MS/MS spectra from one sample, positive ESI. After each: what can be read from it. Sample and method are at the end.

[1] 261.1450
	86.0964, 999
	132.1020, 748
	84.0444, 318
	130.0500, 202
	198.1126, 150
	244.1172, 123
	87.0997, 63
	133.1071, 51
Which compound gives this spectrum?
Neutral formula C11H20N2O5 ([M+H]+); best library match gamma-Glutamylleucine, SMILES CC(C)CC(NC(=O)CCC(N)C(=O)O)C(=O)O. Regioisomers cannot be ruled out by MS2. Class: Organic acids and derivatives / Carboxylic acids and derivatives. It comes off at 0.7 min.
Peak assignments: m/z 244.1172 C11H18NO5+ (loss of NH3); m/z 198.1126 C10H16NO3+ (loss of CH5NO2); m/z 132.1020 C6H14NO2+; m/z 130.0500 C5H8NO3+; m/z 86.0964 C5H12N+; m/z 84.0444 C4H6NO+

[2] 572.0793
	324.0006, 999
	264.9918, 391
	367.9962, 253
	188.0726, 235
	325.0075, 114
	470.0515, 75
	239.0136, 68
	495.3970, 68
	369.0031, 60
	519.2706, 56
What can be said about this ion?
No confident match or formula. It comes off at 0.8 min.

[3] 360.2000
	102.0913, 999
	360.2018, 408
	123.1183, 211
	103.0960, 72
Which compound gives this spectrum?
Likely formula C17H29NO7 ([M+H]+, ion C17H30NO7+). Estimated probability 0.91. It comes off at 0.8 min.
Ranked candidates for C17H29NO7 [M+H]+: CC1(C)CC(OC(=O)CC(CC(=O)O)C(=O)O)CC(C)(C)N1CCO (in silico) (13%); none of these (87%)
Peak assignments: m/z 360.2018 precursor; m/z 102.0913 C5H12NO+

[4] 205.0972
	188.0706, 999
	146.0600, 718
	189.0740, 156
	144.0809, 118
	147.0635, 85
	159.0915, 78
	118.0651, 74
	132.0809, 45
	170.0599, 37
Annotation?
C11H12N2O2, seen as [M+H]+. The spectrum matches Tryptophan, C(c1c[nH]c2ccccc12)C(N)C(=O)O (MSI level 2). Could also be O=C(O)CNCc1c[nH]c2ccccc12. (Organoheterocyclic compounds > Indoles and derivatives). It comes off at 0.8 min.
Peak assignments: m/z 188.0706 C11H10NO2+ (loss of NH3); m/z 170.0599 C11H8NO+ (loss of H2O + NH3); m/z 159.0915 C10H11N2+ (loss of CH2O2); m/z 146.0600 C9H8NO+ (loss of C2H5NO); m/z 144.0809 C10H10N+ (loss of CH3NO2); m/z 132.0809 C9H10N+ (loss of C2H3NO2); m/z 118.0651 C8H8N+ (loss of C3H5NO2)

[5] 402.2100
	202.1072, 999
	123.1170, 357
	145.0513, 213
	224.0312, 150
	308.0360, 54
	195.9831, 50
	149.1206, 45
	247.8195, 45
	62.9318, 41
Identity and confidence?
Likely formula C19H31NO8 ([M+H]+, ion C19H32NO8+). Class: Carboxylic acids and derivatives. Estimated probability 0.94. It comes off at 1.3 min.
Ranked candidates for C19H31NO8 [M+H]+: CC1(C)CC(OC(=O)CCC(=O)O)CC(C)(C)N1CCOC(=O)CCC(=O)O (in silico) (22%); none of these (78%)
Peak assignments: m/z 202.1072 C9H16NO4+; m/z 123.1170 C9H15+

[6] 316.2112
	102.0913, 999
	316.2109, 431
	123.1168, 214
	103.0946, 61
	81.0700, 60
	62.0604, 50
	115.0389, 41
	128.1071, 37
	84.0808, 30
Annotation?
Likely formula C16H29NO5 ([M+H]+, ion C16H30NO5+). Class: Fatty Acyls. Estimated probability 0.92. It comes off at 1.5 min.
Ranked candidates for C16H29NO5 [M+H]+: COC(=O)CCC(=O)OCCN1C(C)(C)CC(O)CC1(C)C (11%); CC1(C)CC(OC(=O)CCCC(=O)O)CC(C)(C)N1CCO (in silico) (3%); COC(=O)CCC(=O)OC1CC(C)(C)N(CCO)C(C)(C)C1 (in silico) (3%); none of these (83%)
Peak assignments: m/z 316.2109 precursor; m/z 123.1168 C9H15+; m/z 115.0389 C5H7O3+; m/z 102.0913 C5H12NO+; m/z 81.0700 C6H9+; m/z 62.0604 C2H8NO+

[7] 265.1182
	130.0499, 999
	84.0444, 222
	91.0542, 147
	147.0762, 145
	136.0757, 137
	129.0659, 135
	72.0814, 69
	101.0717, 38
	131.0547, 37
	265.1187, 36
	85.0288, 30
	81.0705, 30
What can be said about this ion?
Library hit: Phenylacetylglutamine; C13H16N2O4; [M+H]+; NC(=O)CCC(NC(=O)Cc1ccccc1)C(=O)O. Compound class: Organic acids and derivatives / Carboxylic acids and derivatives. It comes off at 1.6 min.
Peak assignments: m/z 265.1187 precursor; m/z 147.0762 C5H11N2O3+ (piece *NC(CCC(N)=O)C(=O)O); m/z 136.0757 C8H10NO+ (piece *NC(=O)Cc1ccccc1); m/z 130.0499 C5H8NO3+ (piece *C(CCC(N)=O)C(=O)O); m/z 129.0659 C5H9N2O2+; m/z 101.0717 C4H9N2O+; m/z 91.0542 C7H7+ benzyl/tropylium; m/z 84.0444 C4H6NO+

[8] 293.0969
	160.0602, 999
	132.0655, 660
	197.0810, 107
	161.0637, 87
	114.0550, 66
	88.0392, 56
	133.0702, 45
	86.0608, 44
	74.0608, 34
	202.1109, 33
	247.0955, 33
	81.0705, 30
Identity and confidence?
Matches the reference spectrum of EDTA. Formula C10H16N2O8, ion [M+H]+, structure O=C(O)CN(CCN(CC(=O)O)CC(=O)O)CC(=O)O. It comes off at 2.7 min.
Peak assignments: m/z 160.0602 C6H10NO4+ (piece *CCN(CC(=O)O)CC(=O)O); m/z 132.0655 C5H10NO3+; m/z 114.0550 C5H8NO2+; m/z 88.0392 C3H6NO2+; m/z 86.0608 C4H8NO+; m/z 74.0608 C3H8NO+

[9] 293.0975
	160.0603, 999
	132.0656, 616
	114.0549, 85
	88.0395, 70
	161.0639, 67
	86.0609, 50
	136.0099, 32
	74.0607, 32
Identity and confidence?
[M+H]+, C10H16N2O8, O=C(O)CN(CCN(CC(=O)O)CC(=O)O)CC(=O)O, EDTA [level 2]. It comes off at 2.9 min.
Peak assignments: m/z 160.0603 C6H10NO4+ (piece *CCN(CC(=O)O)CC(=O)O); m/z 132.0656 C5H10NO3+; m/z 114.0549 C5H8NO2+; m/z 88.0395 C3H6NO2+; m/z 86.0609 C4H8NO+; m/z 74.0607 C3H8NO+

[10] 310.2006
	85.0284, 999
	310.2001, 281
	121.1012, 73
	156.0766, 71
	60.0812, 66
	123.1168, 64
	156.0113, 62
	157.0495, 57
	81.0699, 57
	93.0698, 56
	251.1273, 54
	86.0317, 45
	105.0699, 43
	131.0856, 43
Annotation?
CAR 10:3, C17H27NO4, [M+H]+; acylcarnitine by its class-specific fragments. The chain is known only by its carbons and double bonds. It comes off at 2.9 min.
Peak assignments: m/z 310.2001 precursor; m/z 251.1273 C14H19O4+ (loss of C3H9N); m/z 157.0495 C7H9O4+; m/z 131.0856 C10H11+; m/z 123.1168 C9H15+; m/z 121.1012 C9H13+; m/z 105.0699 C8H9+; m/z 93.0698 C7H9+; m/z 85.0284 C4H5O2+; m/z 81.0699 C6H9+; m/z 60.0812 C3H10N+

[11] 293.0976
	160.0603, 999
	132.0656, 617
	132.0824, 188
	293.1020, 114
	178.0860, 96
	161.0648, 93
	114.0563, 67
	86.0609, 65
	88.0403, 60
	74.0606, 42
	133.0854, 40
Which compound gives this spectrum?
C10H16N2O8, seen as [M+H]+. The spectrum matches EDTA, O=C(O)CN(CCN(CC(=O)O)CC(=O)O)CC(=O)O (MSI level 2). Isomers are not excluded. It comes off at 3.1 min.
Peak assignments: m/z 160.0603 C6H10NO4+ (piece *CCN(CC(=O)O)CC(=O)O); m/z 132.0656 C5H10NO3+; m/z 114.0563 C5H8NO2+; m/z 88.0403 C3H6NO2+; m/z 86.0609 C4H8NO+; m/z 74.0606 C3H8NO+

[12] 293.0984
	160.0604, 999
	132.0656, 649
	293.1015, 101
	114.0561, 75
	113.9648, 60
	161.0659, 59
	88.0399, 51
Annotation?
[M+H]+ of EDTA (C10H16N2O8); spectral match. O=C(O)CN(CCN(CC(=O)O)CC(=O)O)CC(=O)O. Compound class: Carboxylic acids and derivatives. It comes off at 3.3 min.
Peak assignments: m/z 160.0604 C6H10NO4+ (piece *CCN(CC(=O)O)CC(=O)O); m/z 132.0656 C5H10NO3+; m/z 114.0561 C5H8NO2+; m/z 88.0399 C3H6NO2+

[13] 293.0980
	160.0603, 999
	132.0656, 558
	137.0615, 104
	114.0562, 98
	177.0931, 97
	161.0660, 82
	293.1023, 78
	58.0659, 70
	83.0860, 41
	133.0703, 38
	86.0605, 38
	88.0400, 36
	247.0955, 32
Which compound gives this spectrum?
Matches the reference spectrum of EDTA. Formula C10H16N2O8, ion [M+H]+, structure O=C(O)CN(CCN(CC(=O)O)CC(=O)O)CC(=O)O. It comes off at 3.4 min.
Peak assignments: m/z 160.0603 C6H10NO4+ (piece *CCN(CC(=O)O)CC(=O)O); m/z 132.0656 C5H10NO3+; m/z 114.0562 C5H8NO2+; m/z 88.0400 C3H6NO2+; m/z 86.0605 C4H8NO+

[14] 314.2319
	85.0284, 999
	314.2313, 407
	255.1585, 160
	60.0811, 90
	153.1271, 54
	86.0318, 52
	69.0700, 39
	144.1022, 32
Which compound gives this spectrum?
Level 3: CAR 10:1 | C17H31NO4 | [M+H]+. It comes off at 3.5 min.
Peak assignments: m/z 314.2313 precursor; m/z 255.1585 C14H23O4+ (loss of C3H9N); m/z 153.1271 C10H17O+; m/z 85.0284 C4H5O2+; m/z 60.0811 C3H10N+

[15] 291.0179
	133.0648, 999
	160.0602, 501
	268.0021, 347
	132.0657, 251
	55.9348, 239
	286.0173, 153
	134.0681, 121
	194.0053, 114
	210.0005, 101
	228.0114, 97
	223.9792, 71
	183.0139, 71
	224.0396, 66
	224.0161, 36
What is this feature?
Unknown. It comes off at 3.5 min.

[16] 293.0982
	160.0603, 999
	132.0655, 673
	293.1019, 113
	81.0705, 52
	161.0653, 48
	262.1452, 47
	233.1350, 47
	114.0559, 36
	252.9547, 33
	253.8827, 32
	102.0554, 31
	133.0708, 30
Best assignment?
[M+H]+, C10H16N2O8, O=C(O)CN(CCN(CC(=O)O)CC(=O)O)CC(=O)O, EDTA [level 2]. (Carboxylic acids and derivatives). It comes off at 3.7 min.
Peak assignments: m/z 160.0603 C6H10NO4+ (piece *CCN(CC(=O)O)CC(=O)O); m/z 132.0655 C5H10NO3+; m/z 114.0559 C5H8NO2+; m/z 102.0554 C4H8NO2+

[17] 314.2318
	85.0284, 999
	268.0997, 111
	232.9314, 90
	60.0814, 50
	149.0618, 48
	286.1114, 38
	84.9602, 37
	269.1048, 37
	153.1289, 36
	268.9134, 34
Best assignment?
Fragments are those of a acylcarnitine. Mass fits CAR 10:1, C17H31NO4, as [M+H]+. It comes off at 3.7 min.
Peak assignments: m/z 85.0284 C4H5O2+; m/z 60.0814 C3H10N+

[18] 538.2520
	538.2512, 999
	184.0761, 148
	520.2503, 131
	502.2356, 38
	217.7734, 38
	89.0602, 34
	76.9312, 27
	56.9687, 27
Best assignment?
No confident match or formula. It comes off at 4.1 min.

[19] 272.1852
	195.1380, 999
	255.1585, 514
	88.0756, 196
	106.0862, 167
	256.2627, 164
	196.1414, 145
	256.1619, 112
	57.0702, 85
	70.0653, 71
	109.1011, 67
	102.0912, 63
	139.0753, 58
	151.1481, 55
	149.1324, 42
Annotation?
Likely formula C14H22O4 ([M+NH4]+, ion C14H26NO4+). Estimated probability 0.96. It comes off at 4.1 min.
Ranked candidates for C14H22O4 [M+NH4]+: CCC1(C(C)C)OC(=O)C(=C(C)OC(C)=O)C1C (16%); CC(C)(C)CC(C)(C)C1=CC(=O)OC1CC(=O)O (6%); CCC1(CC)OC(=O)C(=C(C)OC(C)=O)C1(C)C (5%); none of these (73%)
Peak assignments: m/z 255.1585 C14H23O4+ (loss of NH3); m/z 195.1380 C12H19O2+ (loss of C2H7NO2); m/z 151.1481 C11H19+; m/z 149.1324 C11H17+; m/z 139.0753 C8H11O2+; m/z 109.1011 C8H13+; m/z 57.0702 C4H9+

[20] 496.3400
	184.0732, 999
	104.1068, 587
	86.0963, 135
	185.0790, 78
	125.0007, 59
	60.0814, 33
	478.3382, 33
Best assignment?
[M+H]+ of LPC 16:0, C24H50NO7P (rule-based lipid annotation). The spectrum gives chain length, not branching or attachment site. It comes off at 4.3 min.
Peak assignments: m/z 184.0732 C5H15NO4P+; m/z 125.0007 C2H6O4P+; m/z 104.1068 C5H14NO+; m/z 86.0963 C5H12N+

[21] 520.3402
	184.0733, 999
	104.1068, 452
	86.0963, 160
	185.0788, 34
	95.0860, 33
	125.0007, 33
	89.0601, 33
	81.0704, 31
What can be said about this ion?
Fragments are those of a lysophosphatidylcholine. Mass fits LPC 18:2, C26H50NO7P, as [M+H]+. It comes off at 4.4 min.
Peak assignments: m/z 184.0733 C5H15NO4P+; m/z 104.1068 C5H14NO+; m/z 86.0963 C5H12N+

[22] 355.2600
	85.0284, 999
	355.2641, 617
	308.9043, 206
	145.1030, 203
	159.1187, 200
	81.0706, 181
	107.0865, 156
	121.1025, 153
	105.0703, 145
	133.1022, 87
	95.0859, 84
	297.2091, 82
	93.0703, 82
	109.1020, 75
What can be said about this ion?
Ion formula C24H35O2+; adduct and structure open. Class: Steroids and steroid derivatives. Estimated probability 1.00. It comes off at 4.5 min.
Ranked candidates for C24H38O4 [M+H-2H2O]+: 7alpha-hydroxy-3-oxo-5beta-cholan-24-oate, CC(CCC(=O)O)C1CCC2C3C(O)CC4CC(=O)CCC4(C)C3CCC12C (8%); 3beta,6beta-Dihydroxychol-4-en-24-oic Acid, CC(CCC(=O)O)C1CCC2C3CC(O)C4=CC(O)CCC4(C)C3CCC12C (6%); none of these (86%)
Peak assignments: m/z 355.2641 precursor; m/z 133.1022 C10H13+; m/z 121.1025 C9H13+; m/z 109.1020 C8H13+; m/z 107.0865 C8H11+; m/z 105.0703 C8H9+; m/z 95.0859 C7H11+; m/z 93.0703 C7H9+; m/z 85.0284 C4H5O2+; m/z 81.0706 C6H9+

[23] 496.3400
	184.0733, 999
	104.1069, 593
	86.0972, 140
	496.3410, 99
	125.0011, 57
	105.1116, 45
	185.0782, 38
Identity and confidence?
Level 3: LPC 16:0 | C24H50NO7P | [M+H]+. The spectrum gives chain length, not branching or attachment site. It comes off at 4.5 min.
Peak assignments: m/z 496.3410 precursor; m/z 184.0733 C5H15NO4P+; m/z 125.0011 C2H6O4P+; m/z 104.1069 C5H14NO+; m/z 86.0972 C5H12N+

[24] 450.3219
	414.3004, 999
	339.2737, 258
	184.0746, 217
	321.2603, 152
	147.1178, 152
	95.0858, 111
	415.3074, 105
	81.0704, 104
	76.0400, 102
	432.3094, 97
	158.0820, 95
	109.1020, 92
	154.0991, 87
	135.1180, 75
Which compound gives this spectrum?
[M+H]+ of C26H43NO5: Glycoursodeoxycholic acid, CC(CCC(=O)NCC(=O)O)C1CCC2C3C(O)CC4CC(O)CCC4(C)C3CCC12C, or an isomer much like it. Class: Steroids and steroid derivatives. Estimated probability 0.95. It comes off at 4.5 min.
Ranked candidates for C26H43NO5 [M+H]+: glycodeoxycholic acid, CC(CCC(=O)NCC(=O)O)C1CCC2C3CCC4CC(O)CCC4(C)C3CC(O)C12C (30%); Glycoursodeoxycholic acid, CC(CCC(=O)NCC(=O)O)C1CCC2C3C(O)CC4CC(O)CCC4(C)C3CCC12C (11%); none of these (59%)
Peak assignments: m/z 432.3094 C26H42NO4+ (loss of H2O); m/z 414.3004 C26H40NO3+ (loss of 2 H2O); m/z 321.2603 C24H33+; m/z 184.0746 C12H10NO+; m/z 158.0820 C7H12NO3+; m/z 147.1178 C11H15+; m/z 135.1180 C10H15+; m/z 109.1020 C8H13+; m/z 95.0858 C7H11+; m/z 81.0704 C6H9+; m/z 76.0400 C2H6NO2+

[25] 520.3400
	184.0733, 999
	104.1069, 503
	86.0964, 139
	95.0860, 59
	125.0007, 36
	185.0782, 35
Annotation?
LPC 18:2, C26H50NO7P, [M+H]+; lysophosphatidylcholine by its class-specific fragments. It comes off at 4.6 min.
Peak assignments: m/z 184.0733 C5H15NO4P+; m/z 104.1069 C5H14NO+; m/z 95.0860 C7H11+; m/z 86.0964 C5H12N+

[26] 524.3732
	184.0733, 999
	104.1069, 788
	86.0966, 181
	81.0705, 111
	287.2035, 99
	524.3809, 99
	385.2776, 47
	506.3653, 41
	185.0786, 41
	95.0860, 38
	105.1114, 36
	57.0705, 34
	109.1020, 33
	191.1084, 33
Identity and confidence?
Fragments are those of a lysophosphatidylcholine. Mass fits LPC 18:0, C26H54NO7P, as [M+H]+. Branching and the place of the chain on the backbone are not determined. It comes off at 4.6 min.
Peak assignments: m/z 184.0733 C5H15NO4P+; m/z 104.1069 C5H14NO+; m/z 86.0966 C5H12N+; m/z 81.0705 C6H9+

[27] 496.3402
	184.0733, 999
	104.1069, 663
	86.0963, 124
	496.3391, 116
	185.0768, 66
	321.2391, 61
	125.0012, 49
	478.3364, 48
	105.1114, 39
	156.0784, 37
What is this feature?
LPC 16:0, C24H50NO7P, [M+H]+; lysophosphatidylcholine by its class-specific fragments. It comes off at 4.7 min.
Peak assignments: m/z 496.3391 precursor; m/z 184.0733 C5H15NO4P+; m/z 104.1069 C5H14NO+; m/z 86.0963 C5H12N+

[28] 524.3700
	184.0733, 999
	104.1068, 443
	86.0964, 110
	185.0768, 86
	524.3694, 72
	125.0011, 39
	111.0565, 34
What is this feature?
Level 3: LPC 18:0 | C26H54NO7P | [M+H]+. It comes off at 4.8 min.
Peak assignments: m/z 524.3694 precursor; m/z 184.0733 C5H15NO4P+; m/z 104.1068 C5H14NO+; m/z 86.0964 C5H12N+

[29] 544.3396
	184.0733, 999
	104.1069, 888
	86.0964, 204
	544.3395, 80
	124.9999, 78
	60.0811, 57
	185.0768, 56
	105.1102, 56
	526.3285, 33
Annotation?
lysophosphatidylcholine; LPC 20:4; C28H50NO7P; [M+H]+. The chain is known only by its carbons and double bonds. It comes off at 5.0 min.
Peak assignments: m/z 544.3395 precursor; m/z 184.0733 C5H15NO4P+; m/z 124.9999 C2H6O4P+; m/z 104.1069 C5H14NO+; m/z 86.0964 C5H12N+; m/z 60.0811 C3H10N+

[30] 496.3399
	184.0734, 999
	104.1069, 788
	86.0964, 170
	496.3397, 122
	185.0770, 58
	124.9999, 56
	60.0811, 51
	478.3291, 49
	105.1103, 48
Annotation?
[M+H]+ of LPC 16:0, C24H50NO7P (rule-based lipid annotation). The spectrum gives chain length, not branching or attachment site. It comes off at 5.2 min.
Peak assignments: m/z 496.3397 precursor; m/z 478.3291 C24H49NO6P+ (loss of H2O); m/z 184.0734 C5H15NO4P+; m/z 124.9999 C2H6O4P+; m/z 104.1069 C5H14NO+; m/z 86.0964 C5H12N+; m/z 60.0811 C3H10N+

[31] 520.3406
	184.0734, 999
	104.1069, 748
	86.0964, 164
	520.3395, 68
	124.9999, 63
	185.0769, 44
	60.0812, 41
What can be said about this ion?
[M+H]+ of LPC 18:2, C26H50NO7P (rule-based lipid annotation). It comes off at 5.4 min.
Peak assignments: m/z 520.3395 precursor; m/z 184.0734 C5H15NO4P+; m/z 124.9999 C2H6O4P+; m/z 104.1069 C5H14NO+; m/z 86.0964 C5H12N+; m/z 60.0812 C3H10N+

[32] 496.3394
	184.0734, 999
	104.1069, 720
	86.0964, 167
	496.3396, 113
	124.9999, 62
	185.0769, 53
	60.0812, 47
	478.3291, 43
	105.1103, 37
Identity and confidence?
Lipid: LPC 16:0 (C24H50NO7P, [M+H]+). The spectrum gives chain length, not branching or attachment site. It comes off at 5.4 min.
Peak assignments: m/z 496.3396 precursor; m/z 478.3291 C24H49NO6P+ (loss of H2O); m/z 184.0734 C5H15NO4P+; m/z 124.9999 C2H6O4P+; m/z 104.1069 C5H14NO+; m/z 86.0964 C5H12N+; m/z 60.0812 C3H10N+

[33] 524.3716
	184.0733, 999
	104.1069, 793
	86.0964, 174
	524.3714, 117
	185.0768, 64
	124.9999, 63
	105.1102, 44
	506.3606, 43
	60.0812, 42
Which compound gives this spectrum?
Fragments are those of a lysophosphatidylcholine. Mass fits LPC 18:0, C26H54NO7P, as [M+H]+. It comes off at 5.5 min.
Peak assignments: m/z 524.3714 precursor; m/z 506.3606 C26H53NO6P+ (loss of H2O); m/z 184.0733 C5H15NO4P+; m/z 124.9999 C2H6O4P+; m/z 104.1069 C5H14NO+; m/z 86.0964 C5H12N+; m/z 60.0812 C3H10N+

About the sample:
Species: Homo sapiens
Acquired on: Q Exactive
Study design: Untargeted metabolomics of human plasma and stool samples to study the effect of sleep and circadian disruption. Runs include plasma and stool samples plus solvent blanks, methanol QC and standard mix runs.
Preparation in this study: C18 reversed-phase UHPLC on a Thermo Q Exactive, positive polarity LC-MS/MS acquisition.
Method: C18 RP-UHPLC, positive mode, Q Exactive
Material: blood plasma
Title: ONR HumanStudy
Keywords: Sleep
Accession: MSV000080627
